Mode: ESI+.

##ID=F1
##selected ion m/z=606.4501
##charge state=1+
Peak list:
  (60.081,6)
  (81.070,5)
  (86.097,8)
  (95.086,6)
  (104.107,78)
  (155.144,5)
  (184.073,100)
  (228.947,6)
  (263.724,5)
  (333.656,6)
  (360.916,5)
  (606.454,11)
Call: Lipid: LPC 24:1 (C32H64NO7P, [M+H]+). Elutes at 504 s.
Peak formulas, by exact mass: 60.081 C3H10N+ | 81.070 C6H9+ | 86.097 C5H12N+ | 95.086 C7H11+ | 104.107 C5H14NO+ | 155.144 C10H19O+ | 184.073 C5H15NO4P+ | 606.454 C32H65NO7P+ (precursor)

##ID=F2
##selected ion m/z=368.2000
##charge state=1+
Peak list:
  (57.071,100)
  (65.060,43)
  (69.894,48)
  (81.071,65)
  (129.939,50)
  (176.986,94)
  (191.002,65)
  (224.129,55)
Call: Unknown. Elutes at 511 s.

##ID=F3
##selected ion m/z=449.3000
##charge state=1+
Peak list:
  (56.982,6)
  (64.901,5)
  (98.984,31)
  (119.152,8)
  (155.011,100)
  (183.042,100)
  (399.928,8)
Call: Unassigned. Elutes at 529 s.

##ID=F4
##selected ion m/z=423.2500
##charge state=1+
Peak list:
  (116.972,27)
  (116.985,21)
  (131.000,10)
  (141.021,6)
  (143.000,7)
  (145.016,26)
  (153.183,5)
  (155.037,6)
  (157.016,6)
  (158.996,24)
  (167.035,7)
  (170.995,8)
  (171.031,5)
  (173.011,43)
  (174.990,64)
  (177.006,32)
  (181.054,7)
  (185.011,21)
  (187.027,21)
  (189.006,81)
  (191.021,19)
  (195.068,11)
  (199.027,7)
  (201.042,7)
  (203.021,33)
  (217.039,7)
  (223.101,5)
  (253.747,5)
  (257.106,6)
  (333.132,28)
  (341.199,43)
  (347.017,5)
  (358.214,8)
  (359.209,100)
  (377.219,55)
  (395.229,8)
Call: Unassigned. Elutes at 531 s.

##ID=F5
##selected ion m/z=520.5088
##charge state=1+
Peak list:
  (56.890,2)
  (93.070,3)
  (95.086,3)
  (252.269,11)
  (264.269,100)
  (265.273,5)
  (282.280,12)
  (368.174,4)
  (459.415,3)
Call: [M+H-H2O]+ of Cer 18:1;O2/16:0, C34H67NO3 (rule-based lipid annotation). Double-bond positions are not determined. Elutes at 532 s.
Peak formulas, by exact mass: 252.269 C17H34N+ | 264.269 C18H34N+ | 282.280 C18H36NO+

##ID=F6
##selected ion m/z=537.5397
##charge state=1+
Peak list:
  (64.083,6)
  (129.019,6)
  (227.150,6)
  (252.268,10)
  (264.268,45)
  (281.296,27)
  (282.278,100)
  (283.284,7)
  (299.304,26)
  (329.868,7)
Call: Not annotated. Elutes at 539 s.

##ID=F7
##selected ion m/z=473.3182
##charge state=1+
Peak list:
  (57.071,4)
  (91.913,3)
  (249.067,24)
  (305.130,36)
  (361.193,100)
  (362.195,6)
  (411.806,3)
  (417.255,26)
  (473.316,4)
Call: Ion C29H46O3P+, likely [M+H]+ of C29H45O3P; structure open. Class: Benzene and substituted derivatives. (p = 0.93). Elutes at 545 s.
Peak formulas, by exact mass: 57.071 C4H9+ | 249.067 C13H14O3P+ | 305.130 C17H22O3P+ | 361.193 C21H30O3P+ | 417.255 C25H38O3P+ loss of C4H8 | 473.316 C29H46O3P+ (precursor)
Structure candidates for C29H45O3P [M+H]+, most likely first: CC(C)(C)c1ccc(OP(C)(=O)Oc2ccc(C(C)(C)C)cc2C(C)(C)C)c(C(C)(C)C)c1 (25%) | bis(2,4-ditert-butylphenyl) methyl phosphite, COP(Oc1ccc(C(C)(C)C)cc1C(C)(C)C)Oc1ccc(C(C)(C)C)cc1C(C)(C)C (14%) | Cc1cc(C(C)(C)C)c(OP(O)Oc2ccc(C(C)(C)C)cc2C(C)(C)C)c(C(C)(C)C)c1 (11%) | other (50%)

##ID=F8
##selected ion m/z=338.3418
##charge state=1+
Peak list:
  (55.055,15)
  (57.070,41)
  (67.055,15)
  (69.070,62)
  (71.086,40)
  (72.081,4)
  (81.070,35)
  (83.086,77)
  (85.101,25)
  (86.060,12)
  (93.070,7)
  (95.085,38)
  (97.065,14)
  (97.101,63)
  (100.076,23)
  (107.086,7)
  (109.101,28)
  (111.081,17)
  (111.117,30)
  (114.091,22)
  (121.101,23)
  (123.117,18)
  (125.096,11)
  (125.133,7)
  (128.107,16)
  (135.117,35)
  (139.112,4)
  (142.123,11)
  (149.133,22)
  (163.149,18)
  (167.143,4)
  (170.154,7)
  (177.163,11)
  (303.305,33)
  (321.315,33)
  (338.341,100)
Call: C22H43NO, seen as [M+H]+: FA 22:1 amide. Compound class: fatty acid amide. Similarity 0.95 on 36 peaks. Elutes at 547 s.
Peak formulas, by exact mass: 55.055 C4H7+ | 57.070 C4H9+ | 67.055 C5H7+ | 69.070 C5H9+ | 71.086 C5H11+ | 81.070 C6H9+ | 83.086 C6H11+ | 85.101 C6H13+ | 86.060 C4H8NO+ | 93.070 C7H9+ | 95.085 C7H11+ | 97.065 C6H9O+ | 97.101 C7H13+ | 100.076 C5H10NO+ | 107.086 C8H11+ | 109.101 C8H13+ | 111.081 C7H11O+ | 111.117 C8H15+ | 114.091 C6H12NO+ | 121.101 C9H13+ | 123.117 C9H15+ | 125.096 C8H13O+ | 125.133 C9H17+ | 128.107 C7H14NO+ | 135.117 C10H15+ | 139.112 C9H15O+ | 142.123 C8H16NO+ | 149.133 C11H17+ | 163.149 C12H19+ | 167.143 C11H19O+ | 170.154 C10H20NO+ | 177.163 C13H21+ | 303.305 C22H39+ loss of H2O + NH3 | 321.315 C22H41O+ loss of NH3 | 338.341 C22H44NO+ (precursor)

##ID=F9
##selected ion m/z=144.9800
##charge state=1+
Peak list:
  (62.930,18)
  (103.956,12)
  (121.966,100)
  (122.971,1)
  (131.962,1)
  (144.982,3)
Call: Unknown. Elutes at 547 s.

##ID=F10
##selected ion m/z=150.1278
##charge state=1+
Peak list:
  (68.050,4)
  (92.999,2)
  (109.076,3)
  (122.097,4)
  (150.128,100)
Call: Composition C10H16N+; not identified further. (p = 1.00). Elutes at 556 s.
Peak formulas, by exact mass: 68.050 C4H6N+ loss of C6H10 | 122.097 C8H12N+ loss of C2H4 | 150.128 C10H16N+ (precursor)

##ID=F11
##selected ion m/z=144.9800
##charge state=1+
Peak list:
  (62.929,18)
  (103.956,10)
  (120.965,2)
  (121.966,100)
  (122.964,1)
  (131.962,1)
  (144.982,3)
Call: No confident match or formula. Elutes at 577 s.

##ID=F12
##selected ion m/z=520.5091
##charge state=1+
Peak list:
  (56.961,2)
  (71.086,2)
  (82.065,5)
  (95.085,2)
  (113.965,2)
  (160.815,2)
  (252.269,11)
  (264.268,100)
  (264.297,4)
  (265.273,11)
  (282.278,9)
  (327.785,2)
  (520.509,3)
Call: [M+H-H2O]+ of Cer 18:1;O2/16:0, C34H67NO3 (rule-based lipid annotation). Elutes at 626 s.
Peak formulas, by exact mass: 82.065 C5H8N+ | 252.269 C17H34N+ | 264.268 C18H34N+ | 520.509 C34H66NO2+ (precursor)

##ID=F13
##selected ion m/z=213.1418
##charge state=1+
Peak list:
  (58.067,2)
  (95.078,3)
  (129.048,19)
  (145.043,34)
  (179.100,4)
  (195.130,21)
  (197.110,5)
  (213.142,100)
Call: No confident match or formula. Elutes at 704 s.

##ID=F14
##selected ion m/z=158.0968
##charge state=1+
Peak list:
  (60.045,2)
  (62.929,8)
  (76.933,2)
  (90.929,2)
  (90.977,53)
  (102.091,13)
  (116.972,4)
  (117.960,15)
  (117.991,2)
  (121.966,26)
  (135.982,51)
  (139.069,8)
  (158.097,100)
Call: No confident match or formula. Elutes at 705 s.

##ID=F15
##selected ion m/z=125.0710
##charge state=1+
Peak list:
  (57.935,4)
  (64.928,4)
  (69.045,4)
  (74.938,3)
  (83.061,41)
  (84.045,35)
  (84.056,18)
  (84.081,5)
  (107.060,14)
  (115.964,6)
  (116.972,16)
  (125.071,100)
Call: Composition C6H9N2O+; not identified further. (p = 0.99). Elutes at 706 s.
Peak formulas, by exact mass: 69.045 C3H5N2+ loss of C3H4O | 83.061 C4H7N2+ loss of C2H2O | 84.045 C4H6NO+ loss of C2H3N | 107.060 C6H7N2+ loss of H2O | 125.071 C6H9N2O+ (precursor)

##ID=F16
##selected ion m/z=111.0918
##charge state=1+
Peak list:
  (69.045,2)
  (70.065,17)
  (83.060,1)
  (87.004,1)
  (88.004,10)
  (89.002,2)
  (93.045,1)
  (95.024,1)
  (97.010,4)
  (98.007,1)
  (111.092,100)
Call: Composition C6H11N2+; not identified further. (p = 1.00). Elutes at 707 s.
Peak formulas, by exact mass: 69.045 C3H5N2+ loss of C3H6 | 70.065 C4H8N+ loss of C2H3N | 83.060 C4H7N2+ loss of C2H4 | 111.092 C6H11N2+ (precursor)

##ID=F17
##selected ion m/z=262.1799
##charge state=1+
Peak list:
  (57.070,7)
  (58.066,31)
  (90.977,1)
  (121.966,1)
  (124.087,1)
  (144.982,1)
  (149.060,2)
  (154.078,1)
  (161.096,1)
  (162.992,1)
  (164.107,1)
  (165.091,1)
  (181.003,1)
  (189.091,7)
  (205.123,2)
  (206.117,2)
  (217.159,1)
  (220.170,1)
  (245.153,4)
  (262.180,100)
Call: Composition C16H24NO2+; not identified further. (p = 1.00). Elutes at 708 s.
Peak formulas, by exact mass: 57.070 C4H9+ | 58.066 C3H8N+ | 149.060 C9H9O2+ | 161.096 C11H13O+ | 164.107 C10H14NO+ loss of C6H10O | 165.091 C10H13O2+ loss of C6H11N | 189.091 C12H13O2+ loss of C4H11N | 205.123 C13H17O2+ loss of C3H7N | 206.117 C12H16NO2+ loss of C4H8 | 245.153 C16H21O2+ loss of NH3 | 262.180 C16H24NO2+ (precursor)

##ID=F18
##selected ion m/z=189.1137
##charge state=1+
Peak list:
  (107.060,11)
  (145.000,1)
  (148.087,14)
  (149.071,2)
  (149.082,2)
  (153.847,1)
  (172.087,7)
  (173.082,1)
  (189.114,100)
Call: Composition C10H13N4+; not identified further. (p = 0.99). Elutes at 709 s.
Peak formulas, by exact mass: 107.060 C6H7N2+ loss of C4H6N2 | 148.087 C8H10N3+ loss of C2H3N | 149.082 C7H9N4+ loss of C3H4 | 172.087 C10H10N3+ loss of NH3 | 173.082 C9H9N4+ loss of CH4 | 189.114 C10H13N4+ (precursor)

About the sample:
Sample origin: Mus musculus
Acquired on: Q Exactive
Material: uterus
Method: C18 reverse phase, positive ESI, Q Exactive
Extract: methanol-water (1:1)
Sex: female
Project: ABX 3D Mouse Plates 17-21
Keywords: Antibiotics, mouse models
MassIVE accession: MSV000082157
